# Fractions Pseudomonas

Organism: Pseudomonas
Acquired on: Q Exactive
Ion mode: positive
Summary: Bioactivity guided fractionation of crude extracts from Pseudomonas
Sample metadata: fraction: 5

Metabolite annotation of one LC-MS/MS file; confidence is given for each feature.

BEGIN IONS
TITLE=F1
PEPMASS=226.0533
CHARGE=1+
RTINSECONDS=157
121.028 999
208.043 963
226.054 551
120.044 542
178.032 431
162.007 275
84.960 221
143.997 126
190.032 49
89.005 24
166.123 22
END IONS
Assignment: Ion C10H12NO3S+, likely [M+H]+ of C10H11NO3S; structure open.
Peaks:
- 120.044 = C7H6NO+
- 121.028 = C7H5O2+
- 178.032 = C9H8NOS+
- 190.032 = C10H8NOS+
- 208.043 = C10H10NO2S+
- 226.054 = precursor
Candidates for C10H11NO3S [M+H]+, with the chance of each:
- OCC1N=C(c2ccccc2O)SC1O (in silico) 0.05
- Oc1ccccc1C1=NC(C(O)O)CS1 (in silico) 0.04
- OCC1(O)CSC(c2ccccc2O)=N1 (in silico) 0.03
- none of these 0.88

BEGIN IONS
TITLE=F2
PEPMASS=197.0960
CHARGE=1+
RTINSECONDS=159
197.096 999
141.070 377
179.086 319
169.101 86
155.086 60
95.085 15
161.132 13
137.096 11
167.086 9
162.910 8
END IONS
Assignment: Ion C14H13O+, likely [M+H]+ of C14H12O; structure open.
Peaks:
- 141.070 = C11H9+
- 155.086 = C12H11+
- 169.101 = C13H13+
- 179.086 = C14H11+
- 197.096 = precursor
Candidates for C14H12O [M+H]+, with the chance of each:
- 1-Keto-1,2,3,4-tetrahydrophenanthrene, O=C1CCCc2c1ccc1ccccc21 0.12
- 2,3-dihydro-1H-phenanthren-4-one, O=C1CCCc2ccc3ccccc3c21 0.06
- none of these 0.82

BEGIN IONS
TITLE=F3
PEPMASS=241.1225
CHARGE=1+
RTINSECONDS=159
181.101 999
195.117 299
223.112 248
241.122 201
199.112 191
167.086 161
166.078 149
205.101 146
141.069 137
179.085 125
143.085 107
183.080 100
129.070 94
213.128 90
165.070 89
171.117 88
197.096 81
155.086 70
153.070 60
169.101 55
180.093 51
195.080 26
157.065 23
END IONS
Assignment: Composition C16H17O2+; not identified further.
Peaks:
- 129.070 = C10H9+
- 141.069 = C11H9+
- 143.085 = C11H11+
- 153.070 = C12H9+
- 155.086 = C12H11+
- 165.070 = C13H9+
- 166.078 = C13H10+•
- 167.086 = C13H11+
- 169.101 = C13H13+
- 171.117 = C13H15+
- 179.085 = C14H11+
- 181.101 = C14H13+
- 183.080 = C13H11O+
- 195.117 = C15H15+
- 197.096 = C14H13O+
- 199.112 = C14H15O+
- 205.101 = C16H13+
- 213.128 = C15H17O+
- 223.112 = C16H15O+
- 241.122 = precursor

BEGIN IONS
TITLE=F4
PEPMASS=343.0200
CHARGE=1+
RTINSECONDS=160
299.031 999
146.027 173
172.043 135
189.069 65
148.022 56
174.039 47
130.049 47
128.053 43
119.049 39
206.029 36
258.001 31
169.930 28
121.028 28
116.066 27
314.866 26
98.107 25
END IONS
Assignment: Not annotated.

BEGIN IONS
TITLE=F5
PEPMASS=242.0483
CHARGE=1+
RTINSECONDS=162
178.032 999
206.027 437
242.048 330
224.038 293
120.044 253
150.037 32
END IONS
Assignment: Ion C10H12NO4S+, likely [M+H]+ of C10H11NO4S; structure open.
Peaks:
- 120.044 = C7H6NO+
- 178.032 = C9H8NOS+
- 206.027 = C10H8NO2S+
- 224.038 = C10H10NO3S+
- 242.048 = precursor
Candidates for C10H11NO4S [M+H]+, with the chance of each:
- O=C(O)c1ccccc1NC(CS)C(=O)O (in silico) 0.08
- Oc1ccccc1C1=NC(O)(C(O)O)CS1 (in silico) 0.04
- none of these 0.88

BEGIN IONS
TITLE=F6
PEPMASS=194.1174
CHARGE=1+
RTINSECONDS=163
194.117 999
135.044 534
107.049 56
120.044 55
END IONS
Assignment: Composition C11H16NO2+; not identified further.
Peaks:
- 107.049 = C7H7O+
- 120.044 = C7H6NO+
- 135.044 = C8H7O2+
- 194.117 = precursor
Candidates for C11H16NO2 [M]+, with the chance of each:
- (4-carboxyphenyl)methyl-trimethylazanium, C[N+](C)(C)Cc1ccc(C(=O)O)cc1 0.30
- none of these 0.70

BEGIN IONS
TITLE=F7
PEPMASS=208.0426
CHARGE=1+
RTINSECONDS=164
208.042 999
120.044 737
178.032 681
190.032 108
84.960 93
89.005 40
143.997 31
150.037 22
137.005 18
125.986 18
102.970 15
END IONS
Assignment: Composition C10H10NO2S+; not identified further.
Peaks:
- 89.005 = C3H5OS+
- 120.044 = C7H6NO+
- 178.032 = C9H8NOS+
- 190.032 = C10H8NOS+
- 208.042 = precursor

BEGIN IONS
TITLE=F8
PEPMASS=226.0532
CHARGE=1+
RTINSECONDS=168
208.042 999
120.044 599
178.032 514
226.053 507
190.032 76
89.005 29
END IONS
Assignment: Ion C10H12NO3S+, likely [M+H]+ of C10H11NO3S; structure open.
Peaks:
- 120.044 = C7H6NO+
- 178.032 = C9H8NOS+
- 190.032 = C10H8NOS+
- 208.042 = C10H10NO2S+
- 226.053 = precursor
Candidates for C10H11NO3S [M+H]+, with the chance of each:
- OCC1N=C(c2ccccc2O)SC1O (in silico) 0.05
- Oc1ccccc1C1=NC(C(O)O)CS1 (in silico) 0.04
- OCC1(O)CSC(c2ccccc2O)=N1 (in silico) 0.03
- none of these 0.88

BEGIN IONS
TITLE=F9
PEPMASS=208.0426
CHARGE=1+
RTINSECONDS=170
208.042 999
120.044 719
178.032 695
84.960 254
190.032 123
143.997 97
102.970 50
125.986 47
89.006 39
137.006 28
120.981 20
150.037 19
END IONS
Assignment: Composition C10H10NO2S+; not identified further. Possibly formed in the source.
Peaks:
- 89.006 = C3H5OS+
- 120.044 = C7H6NO+
- 178.032 = C9H8NOS+
- 190.032 = C10H8NOS+
- 208.042 = precursor

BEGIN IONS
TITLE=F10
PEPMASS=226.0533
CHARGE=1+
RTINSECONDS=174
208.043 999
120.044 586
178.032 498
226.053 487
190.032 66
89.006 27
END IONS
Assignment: Ion C10H12NO3S+, likely [M+H]+ of C10H11NO3S; structure open.
Peaks:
- 120.044 = C7H6NO+
- 178.032 = C9H8NOS+
- 190.032 = C10H8NOS+
- 208.043 = C10H10NO2S+
- 226.053 = precursor
Candidates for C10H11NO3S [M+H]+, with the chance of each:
- OCC1N=C(c2ccccc2O)SC1O (in silico) 0.05
- Oc1ccccc1C1=NC(C(O)O)CS1 (in silico) 0.04
- OCC1(O)CSC(c2ccccc2O)=N1 (in silico) 0.03
- none of these 0.88

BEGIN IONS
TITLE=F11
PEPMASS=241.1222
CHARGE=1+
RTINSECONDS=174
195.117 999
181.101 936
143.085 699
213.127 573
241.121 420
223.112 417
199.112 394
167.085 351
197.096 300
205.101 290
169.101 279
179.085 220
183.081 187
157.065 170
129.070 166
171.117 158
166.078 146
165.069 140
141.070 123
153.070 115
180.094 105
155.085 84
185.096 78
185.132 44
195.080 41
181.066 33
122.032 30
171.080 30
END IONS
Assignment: Composition C16H17O2+; not identified further.
Peaks:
- 129.070 = C10H9+
- 141.070 = C11H9+
- 143.085 = C11H11+
- 153.070 = C12H9+
- 155.085 = C12H11+
- 157.065 = C11H9O+
- 165.069 = C13H9+
- 166.078 = C13H10+•
- 167.085 = C13H11+
- 169.101 = C13H13+
- 171.117 = C13H15+
- 179.085 = C14H11+
- 180.094 = C14H12+•
- 181.101 = C14H13+
- 183.081 = C13H11O+
- 185.096 = C13H13O+
- 185.132 = C14H17+
- 195.080 = C14H11O+
- 195.117 = C15H15+
- 197.096 = C14H13O+
- 199.112 = C14H15O+
- 205.101 = C16H13+
- 213.127 = C15H17O+
- 223.112 = C16H15O+
- 241.121 = precursor

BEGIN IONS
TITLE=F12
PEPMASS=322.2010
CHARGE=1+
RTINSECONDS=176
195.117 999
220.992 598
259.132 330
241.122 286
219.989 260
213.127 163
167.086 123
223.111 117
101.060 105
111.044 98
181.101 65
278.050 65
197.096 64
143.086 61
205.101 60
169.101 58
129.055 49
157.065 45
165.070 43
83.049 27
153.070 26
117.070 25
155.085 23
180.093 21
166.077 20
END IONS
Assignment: Ion C18H28NO4+, likely [M+NH4]+ of C18H24O4; structure open.
Peaks:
- 101.060 = C5H9O2+
- 111.044 = C6H7O2+
- 129.055 = C6H9O3+
- 143.086 = C11H11+
- 157.065 = C11H9O+
- 165.070 = C13H9+
- 167.086 = C13H11+
- 169.101 = C13H13+
- 195.117 = C15H15+
- 205.101 = C16H13+
- 213.127 = C15H17O+
- 223.111 = C16H15O+
- 241.122 = C16H17O2+
- 259.132 = C16H19O3+

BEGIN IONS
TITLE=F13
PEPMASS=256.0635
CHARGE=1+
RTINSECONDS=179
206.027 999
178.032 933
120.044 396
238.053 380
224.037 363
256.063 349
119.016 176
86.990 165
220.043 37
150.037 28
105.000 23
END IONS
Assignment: Ion C11H14NO4S+, likely [M+H]+ of C11H13NO4S; structure open.
Peaks:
- 86.990 = C3H3OS+
- 119.016 = C4H7O2S+
- 120.044 = C7H6NO+
- 178.032 = C9H8NOS+
- 206.027 = C10H8NO2S+
- 224.037 = C10H10NO3S+
- 238.053 = C11H12NO3S+
- 256.063 = precursor

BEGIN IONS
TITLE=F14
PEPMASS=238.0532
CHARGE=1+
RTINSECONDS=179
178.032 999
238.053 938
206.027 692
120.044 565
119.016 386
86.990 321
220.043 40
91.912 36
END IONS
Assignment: Composition C11H12NO3S+; not identified further. Class: Carboxylic acids and derivatives.
Peaks:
- 86.990 = C3H3OS+
- 119.016 = C4H7O2S+
- 120.044 = C7H6NO+
- 178.032 = C9H8NOS+
- 206.027 = C10H8NO2S+
- 220.043 = C11H10NO2S+
- 238.053 = precursor

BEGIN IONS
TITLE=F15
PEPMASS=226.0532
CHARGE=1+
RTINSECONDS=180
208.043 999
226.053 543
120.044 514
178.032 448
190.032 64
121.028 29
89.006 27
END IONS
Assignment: Ion C10H12NO3S+, likely [M+H]+ of C10H11NO3S; structure open.
Peaks:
- 120.044 = C7H6NO+
- 178.032 = C9H8NOS+
- 190.032 = C10H8NOS+
- 208.043 = C10H10NO2S+
- 226.053 = precursor
Candidates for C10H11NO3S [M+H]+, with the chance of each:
- OCC1N=C(c2ccccc2O)SC1O (in silico) 0.05
- Oc1ccccc1C1=NC(C(O)O)CS1 (in silico) 0.04
- OCC1(O)CSC(c2ccccc2O)=N1 (in silico) 0.03
- none of these 0.88

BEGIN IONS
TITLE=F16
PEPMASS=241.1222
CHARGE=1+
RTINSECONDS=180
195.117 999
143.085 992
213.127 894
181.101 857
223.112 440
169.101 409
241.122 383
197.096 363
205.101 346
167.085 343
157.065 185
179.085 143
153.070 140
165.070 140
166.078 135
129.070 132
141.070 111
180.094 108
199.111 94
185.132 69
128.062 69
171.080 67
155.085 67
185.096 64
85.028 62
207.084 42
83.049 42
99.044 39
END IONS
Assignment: Composition C16H17O2+; not identified further.
Peaks:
- 83.049 = C5H7O+
- 85.028 = C4H5O2+
- 129.070 = C10H9+
- 141.070 = C11H9+
- 143.085 = C11H11+
- 153.070 = C12H9+
- 155.085 = C12H11+
- 157.065 = C11H9O+
- 165.070 = C13H9+
- 166.078 = C13H10+•
- 167.085 = C13H11+
- 169.101 = C13H13+
- 171.080 = C12H11O+
- 179.085 = C14H11+
- 180.094 = C14H12+•
- 181.101 = C14H13+
- 185.096 = C13H13O+
- 185.132 = C14H17+
- 195.117 = C15H15+
- 197.096 = C14H13O+
- 199.111 = C14H15O+
- 205.101 = C16H13+
- 213.127 = C15H17O+
- 223.112 = C16H15O+
- 241.122 = precursor

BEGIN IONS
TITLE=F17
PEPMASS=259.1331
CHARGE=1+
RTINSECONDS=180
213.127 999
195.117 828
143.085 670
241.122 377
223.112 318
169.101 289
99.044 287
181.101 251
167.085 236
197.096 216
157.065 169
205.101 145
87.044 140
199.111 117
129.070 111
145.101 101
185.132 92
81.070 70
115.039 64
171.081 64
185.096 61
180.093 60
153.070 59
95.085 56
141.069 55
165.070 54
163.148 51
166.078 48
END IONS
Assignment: Ion C16H19O3+, likely [M+H]+ of C16H18O3; structure open.
Peaks:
- 81.070 = C6H9+
- 87.044 = C4H7O2+
- 95.085 = C7H11+
- 99.044 = C5H7O2+
- 115.039 = C5H7O3+
- 129.070 = C10H9+
- 141.069 = C11H9+
- 143.085 = C11H11+
- 145.101 = C11H13+
- 153.070 = C12H9+
- 157.065 = C11H9O+
- 165.070 = C13H9+
- 167.085 = C13H11+
- 169.101 = C13H13+
- 171.081 = C12H11O+
- 181.101 = C14H13+
- 185.096 = C13H13O+
- 185.132 = C14H17+
- 195.117 = C15H15+
- 197.096 = C14H13O+
- 199.111 = C14H15O+
- 205.101 = C16H13+
- 213.127 = C15H17O+
- 223.112 = C16H15O+
- 241.122 = C16H17O2+

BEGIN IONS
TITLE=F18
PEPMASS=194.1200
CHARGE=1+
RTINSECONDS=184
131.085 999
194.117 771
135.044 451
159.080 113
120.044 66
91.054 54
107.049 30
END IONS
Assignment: Composition C11H16NO2+; not identified further.
Peaks:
- 91.054 = C7H7+
- 120.044 = C7H6NO+
- 131.085 = C10H11+
- 135.044 = C8H7O2+
- 159.080 = C11H11O+
- 194.117 = precursor

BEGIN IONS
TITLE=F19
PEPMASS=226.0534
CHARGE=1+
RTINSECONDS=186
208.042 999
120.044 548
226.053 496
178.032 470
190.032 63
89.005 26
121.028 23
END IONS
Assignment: Ion C10H12NO3S+, likely [M+H]+ of C10H11NO3S; structure open.
Peaks:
- 120.044 = C7H6NO+
- 178.032 = C9H8NOS+
- 190.032 = C10H8NOS+
- 208.042 = C10H10NO2S+
- 226.053 = precursor
Candidates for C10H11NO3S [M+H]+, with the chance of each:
- OCC1N=C(c2ccccc2O)SC1O (in silico) 0.05
- Oc1ccccc1C1=NC(C(O)O)CS1 (in silico) 0.04
- OCC1(O)CSC(c2ccccc2O)=N1 (in silico) 0.03
- none of these 0.88

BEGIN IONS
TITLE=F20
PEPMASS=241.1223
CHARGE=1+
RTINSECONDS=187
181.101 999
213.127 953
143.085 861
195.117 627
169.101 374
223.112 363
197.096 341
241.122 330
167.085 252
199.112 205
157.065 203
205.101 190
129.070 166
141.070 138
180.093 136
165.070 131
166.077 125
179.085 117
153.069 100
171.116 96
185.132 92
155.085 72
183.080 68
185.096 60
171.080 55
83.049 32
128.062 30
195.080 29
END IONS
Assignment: Composition C16H17O2+; not identified further.
Peaks:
- 129.070 = C10H9+
- 141.070 = C11H9+
- 143.085 = C11H11+
- 153.069 = C12H9+
- 155.085 = C12H11+
- 157.065 = C11H9O+
- 165.070 = C13H9+
- 166.077 = C13H10+•
- 167.085 = C13H11+
- 169.101 = C13H13+
- 171.080 = C12H11O+
- 171.116 = C13H15+
- 179.085 = C14H11+
- 180.093 = C14H12+•
- 181.101 = C14H13+
- 183.080 = C13H11O+
- 185.096 = C13H13O+
- 185.132 = C14H17+
- 195.117 = C15H15+
- 197.096 = C14H13O+
- 199.112 = C14H15O+
- 205.101 = C16H13+
- 213.127 = C15H17O+
- 223.112 = C16H15O+
- 241.122 = precursor

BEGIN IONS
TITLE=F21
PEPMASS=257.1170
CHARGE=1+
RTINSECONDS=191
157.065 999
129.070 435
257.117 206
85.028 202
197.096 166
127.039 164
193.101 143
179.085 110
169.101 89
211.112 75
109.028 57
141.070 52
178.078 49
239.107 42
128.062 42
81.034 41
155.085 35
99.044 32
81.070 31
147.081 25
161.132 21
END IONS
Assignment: Composition C16H17O3+; not identified further.
Peaks:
- 81.034 = C5H5O+
- 85.028 = C4H5O2+
- 109.028 = C6H5O2+
- 127.039 = C6H7O3+
- 129.070 = C10H9+
- 141.070 = C11H9+
- 157.065 = C11H9O+
- 169.101 = C13H13+
- 179.085 = C14H11+
- 193.101 = C15H13+
- 197.096 = C14H13O+
- 211.112 = C15H15O+
- 239.107 = C16H15O2+
- 257.117 = precursor

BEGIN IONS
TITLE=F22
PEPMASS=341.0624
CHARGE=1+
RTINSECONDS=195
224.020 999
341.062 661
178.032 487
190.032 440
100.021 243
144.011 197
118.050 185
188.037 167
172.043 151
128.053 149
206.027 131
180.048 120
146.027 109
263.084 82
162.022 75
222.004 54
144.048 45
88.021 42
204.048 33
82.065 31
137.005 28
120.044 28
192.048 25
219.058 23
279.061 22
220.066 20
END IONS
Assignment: Ion C14H17N2O4S2+, likely [M+H]+ of C14H16N2O4S2; structure open. Class: Carboxylic acids and derivatives.
Peaks:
- 88.021 = C3H6NS+
- 100.021 = C4H6NS+
- 118.050 = C4H8NO3+
- 128.053 = C6H10NS+
- 144.011 = C5H6NO2S+
- 144.048 = C6H10NOS+
- 146.027 = C5H8NO2S+
- 162.022 = C5H8NO3S+
- 172.043 = C7H10NO2S+
- 178.032 = C9H8NOS+
- 180.048 = C9H10NOS+
- 188.037 = C7H10NO3S+
- 190.032 = C10H8NOS+
- 206.027 = C10H8NO2S+
- 222.004 = C10H8NOS2+
- 224.020 = C10H10NOS2+
- 263.084 = C13H15N2O2S+
- 341.062 = precursor
